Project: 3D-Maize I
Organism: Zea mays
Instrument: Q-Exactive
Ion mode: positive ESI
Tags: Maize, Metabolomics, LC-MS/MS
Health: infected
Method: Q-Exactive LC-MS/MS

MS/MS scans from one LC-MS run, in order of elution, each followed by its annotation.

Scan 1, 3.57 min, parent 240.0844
81.071 / 7; 87.045 / 62 [C4H7O2+]; 89.061 / 6; 95.087 / 8; 107.087 / 3; 119.087 / 4
121.103 / 7; 123.081 / 4; 158.083 / 29; 172.097 / 100 [C8H14NO3+ (CHNaO2 lost)]; 173.101 / 12; 177.130 / 6
195.141 / 7; 240.088 / 8
What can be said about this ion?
C9H15NNaO5+; most likely C9H15NO5 as [M+Na]+. No structure assigned. This ion alone may not settle the call.

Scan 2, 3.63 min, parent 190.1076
86.061 / 3; 87.045 / 100 [C4H7O2+]; 88.048 / 5; 88.076 / 4 [C4H10NO+]; 101.060 / 3; 105.963 / 6
116.967 / 4; 128.019 / 3; 130.086 / 66 [C6H12NO2+ (C2H4O2 lost)]; 131.090 / 6; 133.102 / 3; 139.982 / 7
167.979 / 8; 190.108 / 10 [C8H16NO4+ precursor]
Annotation?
The ion is C8H16NO4+.

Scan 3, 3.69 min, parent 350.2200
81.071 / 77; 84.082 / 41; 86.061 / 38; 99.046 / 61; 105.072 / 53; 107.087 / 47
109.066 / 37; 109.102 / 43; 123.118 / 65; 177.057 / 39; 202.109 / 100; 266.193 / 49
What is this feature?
Unassigned.

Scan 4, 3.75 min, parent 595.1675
85.029 / 51 [C4H5O2+]; 89.061 / 27; 287.055 / 66 [C15H11O6+]; 299.055 / 91 [C16H11O6+]; 329.071 / 26 [C10H17O12+]; 339.092 / 29 [C12H19O11+]
353.069 / 19; 367.082 / 39 [C20H15O7+]; 395.076 / 87; 396.085 / 12 [C21H16O8+•]; 413.086 / 100 [C21H17O9+]; 414.091 / 33
431.097 / 67 [C21H19O10+]; 449.107 / 34 [C21H21O11+]
Which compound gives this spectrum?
The ion is C27H31O15+.

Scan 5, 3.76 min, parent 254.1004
86.061 / 3; 87.045 / 63 [C4H7O2+]; 95.087 / 6; 101.060 / 9 [C5H9O2+]; 109.102 / 4 [C8H13+]; 111.045 / 3
172.097 / 100 [C8H14NO3+ (C2H3NaO2 lost)]; 173.103 / 9; 186.112 / 11 [C9H16NO3+ (CHNaO2 lost)]; 194.079 / 9 [C8H13NNaO3+ (C2H4O2 lost)]; 204.934 / 4; 232.931 / 7
250.941 / 4; 254.100 / 17 [C10H17NNaO5+ precursor]
What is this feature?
C10H17NNaO5+; most likely C10H17NO5 as [M+Na]+. No structure assigned. This ion alone may not settle the call.

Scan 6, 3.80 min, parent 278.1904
84.081 / 8 [C5H10N+]; 91.055 / 33 [C7H7+]; 105.070 / 27 [C8H9+]; 117.070 / 26 [C9H9+]; 118.073 / 3; 155.085 / 8 [C12H11+]
179.085 / 3 [C14H11+ (C6H13N lost)]; 191.085 / 15 [C15H11+ (C5H13N lost)]; 192.089 / 3; 205.101 / 7 [C16H13+ (C4H11N lost)]; 218.109 / 7 [C17H14+•]; 233.132 / 41 [C18H17+ (C2H7N lost)]
234.136 / 9; 278.190 / 100 [C20H24N+ precursor]
Best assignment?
The ion is C20H24N+.

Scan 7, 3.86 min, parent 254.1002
84.961 / 4; 86.061 / 4; 87.045 / 59 [C4H7O2+]; 93.071 / 2; 95.087 / 3; 101.061 / 9
172.097 / 100 [C8H14NO3+ (C2H3NaO2 lost)]; 173.101 / 12; 186.113 / 12 [C9H16NO3+ (CHNaO2 lost)]; 194.082 / 6 [C10H12NO3+ (H5NaO2 lost)]; 204.936 / 2; 232.932 / 7
250.943 / 6; 254.100 / 15 [C10H17NNaO5+ precursor]
What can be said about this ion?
C10H17NNaO5+; most likely C10H17NO5 as [M+Na]+. No structure assigned. This ion alone may not settle the call.

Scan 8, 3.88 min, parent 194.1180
93.070 / 6 [C7H9+]; 107.051 / 4; 109.960 / 5; 113.965 / 4; 119.051 / 5; 120.054 / 10
131.976 / 4; 135.044 / 49 [C8H7O2+ (C3H9N lost)]; 135.119 / 5; 136.048 / 5; 150.055 / 19 [C8H8NO2+ (C3H8 lost)]; 177.055 / 8
178.050 / 25; 194.118 / 100 [C11H16NO2+ precursor]
Best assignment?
The ion is C11H16NO2+.

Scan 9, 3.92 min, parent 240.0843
81.071 / 4; 86.061 / 6 [C4H8NO+]; 87.045 / 72 [C4H7O2+]; 93.071 / 4; 95.087 / 6; 107.087 / 7
109.103 / 3; 121.102 / 5; 135.118 / 4; 158.081 / 23 [C7H12NO3+ (C2H3NaO2 lost)]; 172.097 / 100 [C8H14NO3+ (CHNaO2 lost)]; 173.103 / 9
181.122 / 21; 240.088 / 6
What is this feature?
C9H15NNaO5+; most likely C9H15NO5 as [M+Na]+. No structure assigned. Class: Carboxylic acids and derivatives. This ion alone may not settle the call.

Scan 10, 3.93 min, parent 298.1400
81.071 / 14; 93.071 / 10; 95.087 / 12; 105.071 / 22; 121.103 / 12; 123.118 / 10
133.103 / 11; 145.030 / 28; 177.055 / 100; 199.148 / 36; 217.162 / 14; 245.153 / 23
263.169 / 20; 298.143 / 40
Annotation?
Unassigned.

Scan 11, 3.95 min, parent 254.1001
81.071 / 4; 84.961 / 5; 86.061 / 3; 87.045 / 60 [C4H7O2+]; 88.048 / 3; 101.061 / 8
107.087 / 5; 172.097 / 100 [C8H14NO3+ (C2H3NaO2 lost)]; 173.103 / 11; 186.113 / 12 [C9H16NO3+ (CHNaO2 lost)]; 194.081 / 5 [C10H12NO3+ (H5NaO2 lost)]; 232.932 / 7
250.942 / 6; 254.100 / 19 [C10H17NNaO5+ precursor]
Best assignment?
C10H17NNaO5+; most likely C10H17NO5 as [M+Na]+. No structure assigned. Class: Carboxylic acids and derivatives. This ion alone may not settle the call.

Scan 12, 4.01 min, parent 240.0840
81.071 / 6; 86.061 / 3; 87.045 / 62 [C4H7O2+]; 88.049 / 2; 95.087 / 8; 107.087 / 6
109.103 / 6; 142.160 / 4; 158.081 / 23 [C7H12NO3+ (C2H3NaO2 lost)]; 172.097 / 100 [C8H14NO3+ (CHNaO2 lost)]; 173.103 / 9; 181.124 / 4
195.125 / 4; 223.135 / 3
Identity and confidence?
C9H15NNaO5+; most likely C9H15NO5 as [M+Na]+. No structure assigned. This ion alone may not settle the call.

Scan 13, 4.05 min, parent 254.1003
87.045 / 56 [C4H7O2+]; 95.087 / 4; 101.060 / 7 [C5H9O2+]; 172.097 / 100 [C8H14NO3+ (C2H3NaO2 lost)]; 173.101 / 9; 176.941 / 4
186.113 / 13 [C9H16NO3+ (CHNaO2 lost)]; 191.146 / 4; 194.082 / 6 [C10H12NO3+ (H5NaO2 lost)]; 204.936 / 3; 232.929 / 6; 237.150 / 3
250.942 / 6; 254.104 / 13
Which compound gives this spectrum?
C10H17NNaO5+; most likely C10H17NO5 as [M+Na]+. No structure assigned. This ion alone may not settle the call.

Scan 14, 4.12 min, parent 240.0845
86.061 / 3; 87.045 / 70 [C4H7O2+]; 93.071 / 3; 95.087 / 7; 107.087 / 3; 109.102 / 2
113.061 / 6; 121.102 / 4; 135.118 / 2; 158.081 / 27 [C7H12NO3+ (C2H3NaO2 lost)]; 172.097 / 100 [C8H14NO3+ (CHNaO2 lost)]; 173.103 / 12
223.173 / 2; 240.084 / 10 [C9H15NNaO5+ precursor]
Annotation?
C9H15NNaO5+; most likely C9H15NO5 as [M+Na]+. No structure assigned. This ion alone may not settle the call.

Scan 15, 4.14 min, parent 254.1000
84.961 / 4; 86.061 / 4; 87.045 / 58 [C4H7O2+]; 101.061 / 10; 109.103 / 4; 121.103 / 4
172.076 / 4; 172.097 / 100 [C8H14NO3+ (C2H3NaO2 lost)]; 173.100 / 11; 186.115 / 11; 194.082 / 6 [C10H12NO3+ (H5NaO2 lost)]; 204.936 / 4
232.932 / 6; 250.939 / 7
What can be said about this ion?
C10H17NNaO5+; most likely C10H17NO5 as [M+Na]+. No structure assigned. This ion alone may not settle the call.

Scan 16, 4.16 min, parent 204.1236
86.062 / 11; 87.045 / 92 [C4H7O2+]; 88.077 / 4; 90.978 / 4; 101.060 / 100 [C5H9O2+]; 102.064 / 5
113.965 / 10; 116.054 / 5; 130.086 / 70 [C6H12NO2+ (C3H6O2 lost)]; 131.976 / 10; 144.102 / 29 [C7H14NO2+ (C2H4O2 lost)]; 158.081 / 35 [C7H12NO3+ (C2H6O lost)]
160.098 / 4; 204.126 / 11 [C9H18NO4+ precursor]
Which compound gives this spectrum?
The ion is C9H18NO4+.

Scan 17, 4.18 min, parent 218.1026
83.050 / 2; 86.061 / 18 [C4H8NO+]; 87.045 / 55 [C4H7O2+]; 101.060 / 9 [C5H9O2+]; 105.035 / 5; 111.046 / 5
112.077 / 5; 149.062 / 5; 155.072 / 10; 158.081 / 100 [C7H12NO3+ (C2H4O2 lost)]; 159.087 / 7; 172.097 / 16 [C8H14NO3+ (CH2O2 lost)]
173.083 / 5; 173.135 / 2
What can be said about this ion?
C9H16NO5+; most likely C9H15NO5 as [M+H]+. No structure assigned.
Ranked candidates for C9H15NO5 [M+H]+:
2-[2-acetyloxyethyl(formyl)amino]ethyl acetate, CC(=O)OCCN(C=O)CCOC(C)=O: 0.11
not listed: 0.89

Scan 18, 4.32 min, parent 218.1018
83.087 / 2; 86.061 / 22 [C4H8NO+]; 87.045 / 56 [C4H7O2+]; 101.060 / 11 [C5H9O2+]; 105.035 / 2; 111.046 / 6
112.077 / 5; 130.087 / 4; 155.070 / 12 [C8H11O3+ (CH5NO2 lost)]; 158.081 / 100 [C7H12NO3+ (C2H4O2 lost)]; 159.084 / 11; 172.099 / 17
173.083 / 6; 203.026 / 2
What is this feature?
C9H16NO5+; most likely C9H15NO5 as [M+H]+. No structure assigned. Class: Carboxylic acids and derivatives.
Ranked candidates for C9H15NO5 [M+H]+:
2-[2-acetyloxyethyl(formyl)amino]ethyl acetate, CC(=O)OCCN(C=O)CCOC(C)=O: 0.11
not listed: 0.89

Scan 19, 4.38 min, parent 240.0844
81.071 / 2; 86.061 / 5; 87.045 / 65 [C4H7O2+]; 88.049 / 4; 93.071 / 2; 95.087 / 6
109.103 / 4; 121.103 / 4; 158.081 / 27 [C7H12NO3+ (C2H3NaO2 lost)]; 172.097 / 100 [C8H14NO3+ (CHNaO2 lost)]; 173.100 / 8; 195.141 / 2
200.107 / 12; 223.170 / 8
Best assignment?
C9H15NNaO5+; most likely C9H15NO5 as [M+Na]+. No structure assigned. This ion alone may not settle the call.

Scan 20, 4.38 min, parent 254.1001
81.071 / 4; 86.062 / 4; 87.045 / 57 [C4H7O2+]; 95.087 / 5; 101.061 / 7; 109.103 / 4
172.097 / 100 [C8H14NO3+ (C2H3NaO2 lost)]; 173.100 / 11; 186.112 / 14 [C9H16NO3+ (CHNaO2 lost)]; 194.082 / 5 [C10H12NO3+ (H5NaO2 lost)]; 195.141 / 4; 232.932 / 6
250.943 / 6; 254.099 / 14 [C10H17NNaO5+ precursor]
Best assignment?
C10H17NNaO5+; most likely C10H17NO5 as [M+Na]+. No structure assigned. Class: Carboxylic acids and derivatives. This ion alone may not settle the call.

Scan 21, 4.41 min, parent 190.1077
87.045 / 100 [C4H7O2+]; 88.048 / 6; 88.076 / 3; 101.061 / 2; 105.963 / 8; 116.967 / 3
128.019 / 4; 130.086 / 60 [C6H12NO2+ (C2H4O2 lost)]; 131.090 / 4; 139.982 / 4; 145.101 / 3; 149.025 / 5
167.979 / 4; 190.108 / 10 [C8H16NO4+ precursor]
Identity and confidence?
The ion is C8H16NO4+.

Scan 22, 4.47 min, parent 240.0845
81.071 / 5; 86.062 / 4; 87.045 / 70 [C4H7O2+]; 93.071 / 2; 95.087 / 5; 107.087 / 4
109.103 / 5; 121.103 / 5; 158.081 / 27 [C7H12NO3+ (C2H3NaO2 lost)]; 172.097 / 100 [C8H14NO3+ (CHNaO2 lost)]; 173.101 / 11; 195.140 / 3
223.169 / 7; 240.088 / 7
Best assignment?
C9H15NNaO5+; most likely C9H15NO5 as [M+Na]+. No structure assigned. Class: Carboxylic acids and derivatives. This ion alone may not settle the call.

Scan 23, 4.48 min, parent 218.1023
86.061 / 15 [C4H8NO+]; 87.045 / 60 [C4H7O2+]; 101.060 / 9 [C5H9O2+]; 111.046 / 8; 129.056 / 2; 130.088 / 3
144.103 / 2; 155.070 / 12 [C8H11O3+ (CH5NO2 lost)]; 156.075 / 2; 158.081 / 100 [C7H12NO3+ (C2H4O2 lost)]; 159.085 / 10; 172.097 / 17 [C8H14NO3+ (CH2O2 lost)]
173.083 / 6
What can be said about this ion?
C9H16NO5+; most likely C9H15NO5 as [M+H]+. No structure assigned. Class: Carboxylic acids and derivatives.
Ranked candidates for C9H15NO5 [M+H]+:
2-[2-acetyloxyethyl(formyl)amino]ethyl acetate, CC(=O)OCCN(C=O)CCOC(C)=O: 0.11
not listed: 0.89

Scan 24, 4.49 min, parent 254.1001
86.061 / 4; 87.045 / 55 [C4H7O2+]; 95.087 / 3; 101.060 / 6 [C5H9O2+]; 107.087 / 3; 109.103 / 3
172.097 / 100 [C8H14NO3+ (C2H3NaO2 lost)]; 173.100 / 10; 176.941 / 3; 186.112 / 13 [C9H16NO3+ (CHNaO2 lost)]; 194.079 / 6 [C8H13NNaO3+ (C2H4O2 lost)]; 232.932 / 4
250.943 / 4; 254.100 / 15 [C10H17NNaO5+ precursor]
What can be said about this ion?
C10H17NNaO5+; most likely C10H17NO5 as [M+Na]+. No structure assigned. Class: Carboxylic acids and derivatives. This ion alone may not settle the call.

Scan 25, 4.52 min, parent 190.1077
87.045 / 100 [C4H7O2+]; 88.048 / 6; 88.076 / 4 [C4H10NO+]; 101.061 / 2; 105.963 / 7; 121.101 / 3
128.021 / 5; 130.086 / 53 [C6H12NO2+ (C2H4O2 lost)]; 131.091 / 3; 133.102 / 3; 139.982 / 4; 167.979 / 4
173.133 / 3; 190.108 / 11 [C8H16NO4+ precursor]
What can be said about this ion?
The ion is C8H16NO4+.

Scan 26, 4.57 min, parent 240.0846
81.071 / 4; 87.045 / 64 [C4H7O2+]; 95.086 / 8 [C7H11+]; 109.103 / 5; 121.103 / 5; 158.081 / 23 [C7H12NO3+ (C2H3NaO2 lost)]
172.097 / 100 [C8H14NO3+ (CHNaO2 lost)]; 173.100 / 10; 200.240 / 5; 205.162 / 5; 209.060 / 70; 210.063 / 8
223.170 / 9; 240.085 / 7 [C9H15NNaO5+ precursor]
What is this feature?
C9H15NNaO5+; most likely C9H15NO5 as [M+Na]+. No structure assigned. This ion alone may not settle the call.

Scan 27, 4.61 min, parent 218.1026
83.050 / 5; 86.061 / 20 [C4H8NO+]; 87.045 / 64 [C4H7O2+]; 101.060 / 10 [C5H9O2+]; 111.046 / 6; 112.077 / 5
130.088 / 5; 155.071 / 16 [C8H11O3+ (CH5NO2 lost)]; 158.081 / 100 [C7H12NO3+ (C2H4O2 lost)]; 159.084 / 9; 166.085 / 5; 172.099 / 17
172.955 / 5; 173.083 / 8
Which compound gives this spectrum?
C9H16NO5+; most likely C9H15NO5 as [M+H]+. No structure assigned.
Ranked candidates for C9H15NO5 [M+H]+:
2-[2-acetyloxyethyl(formyl)amino]ethyl acetate, CC(=O)OCCN(C=O)CCOC(C)=O: 0.11
not listed: 0.89

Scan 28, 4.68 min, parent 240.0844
81.071 / 9 [C6H9+]; 85.066 / 5; 87.045 / 64 [C4H7O2+]; 95.086 / 9 [C7H11+]; 97.103 / 5; 109.103 / 6
121.102 / 10; 158.081 / 27 [C7H12NO3+ (C2H3NaO2 lost)]; 172.097 / 100 [C8H14NO3+ (CHNaO2 lost)]; 173.100 / 11; 177.164 / 8; 209.060 / 7
223.173 / 9; 240.084 / 9 [C9H15NNaO5+ precursor]
Identity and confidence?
C9H15NNaO5+; most likely C9H15NO5 as [M+Na]+. No structure assigned. Class: Carboxylic acids and derivatives. This ion alone may not settle the call.

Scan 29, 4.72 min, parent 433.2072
83.051 / 6; 111.046 / 16; 119.086 / 11 [C9H11+]; 127.077 / 6; 129.056 / 5; 135.082 / 3
146.983 / 6; 155.070 / 100 [C8H11O3+]; 156.076 / 11; 173.081 / 18 [C8H13O4+]; 217.107 / 16 [C10H17O5+]; 335.129 / 4
389.180 / 9 [C18H29O9+ (C2H4O lost)]; 433.207 / 34 [C20H33O10+ precursor]
What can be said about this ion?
The ion is C20H33O10+. This ion alone may not settle the call.

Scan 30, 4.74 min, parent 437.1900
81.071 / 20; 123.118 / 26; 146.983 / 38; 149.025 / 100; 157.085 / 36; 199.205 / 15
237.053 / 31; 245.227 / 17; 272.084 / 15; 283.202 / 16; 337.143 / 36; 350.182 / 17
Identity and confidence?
No confident match or formula.

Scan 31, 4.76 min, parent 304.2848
86.061 / 2; 88.076 / 8 [C4H10NO+]; 90.978 / 3; 101.061 / 2; 109.102 / 1; 118.088 / 4
122.081 / 7 [C4H12NO3+]; 186.115 / 3; 256.239 / 2; 256.263 / 36 [C16H34NO+ (CH4O2 lost)]; 257.267 / 9; 286.279 / 2
304.284 / 100 [C17H38NO3+ precursor]
What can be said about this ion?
The ion is C17H38NO3+.

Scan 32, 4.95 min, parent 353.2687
81.070 / 66 [C6H9+]; 93.070 / 34 [C7H9+]; 95.086 / 55 [C7H11+]; 107.086 / 34 [C8H11+]; 109.102 / 39 [C8H13+]; 121.101 / 34 [C9H13+]
123.117 / 27 [C9H15+]; 135.117 / 43 [C10H15+]; 149.133 / 31 [C11H17+]; 163.148 / 21 [C12H19+]; 243.211 / 38 [C18H27+]; 261.221 / 100 [C18H29O+ (C3H8O3 lost)]
262.225 / 23; 319.226 / 23 [C20H31O3+ (CH6O lost)]
What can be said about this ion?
The ion is C21H37O4+.

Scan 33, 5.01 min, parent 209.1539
81.071 / 12 [C6H9+]; 83.087 / 8; 95.086 / 21 [C7H11+]; 105.035 / 11; 107.086 / 6 [C8H11+]; 109.102 / 28 [C8H13+]
121.101 / 7 [C9H13+ (C4H8O2 lost)]; 123.081 / 7 [C8H11O+ (C5H10O lost)]; 123.117 / 13 [C9H15+ (C4H6O2 lost)]; 135.119 / 6; 137.098 / 5; 165.164 / 23 [C12H21+ (CO2 lost)]
193.159 / 22; 209.154 / 100 [C13H21O2+ precursor]
What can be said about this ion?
The ion is C13H21O2+.
